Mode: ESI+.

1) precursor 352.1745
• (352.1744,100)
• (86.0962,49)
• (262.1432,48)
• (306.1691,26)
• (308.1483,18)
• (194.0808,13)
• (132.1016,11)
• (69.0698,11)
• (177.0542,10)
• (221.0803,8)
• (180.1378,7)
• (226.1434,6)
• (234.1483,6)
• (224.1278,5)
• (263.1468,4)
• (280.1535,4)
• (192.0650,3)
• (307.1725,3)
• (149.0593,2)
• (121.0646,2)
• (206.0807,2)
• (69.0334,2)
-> C18H26NO6+; most likely C18H25NO6 as [M+H]+. No structure assigned. Likely class: Carboxylic acids and derivatives. Confidence 0.82. RT 304 s.
Annotated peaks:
m/z 69.0334 C4H5O+
m/z 69.0698 C5H9+
m/z 86.0962 C5H12N+
m/z 121.0646 C8H9O+
m/z 132.1016 C6H14NO2+
m/z 149.0593 C9H9O2+
m/z 177.0542 C10H9O3+
m/z 180.1378 C11H18NO+
m/z 192.0650 C10H10NO3+
m/z 194.0808 C10H12NO3+
m/z 206.0807 C11H12NO3+
m/z 221.0803 C12H13O4+
m/z 224.1278 C12H18NO3+
m/z 226.1434 C12H20NO3+
m/z 234.1483 C14H20NO2+
m/z 262.1432 C15H20NO3+ (C3H6O3 lost)
m/z 280.1535 C15H22NO4+ (C3H4O2 lost)
m/z 306.1691 C17H24NO4+ (CH2O2 lost)
m/z 308.1483 C16H22NO5+ (C2H4O lost)
m/z 352.1744 C18H26NO6+ (precursor)

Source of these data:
Organism or sample type: Alternaria
Mass spectrometer: Q Exactive
Method: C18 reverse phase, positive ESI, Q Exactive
Material: fungal culture extract
Extract: ethyl acetate
Time: 3 weeks
Data set: Chemical and Genetic Fungal Diversity
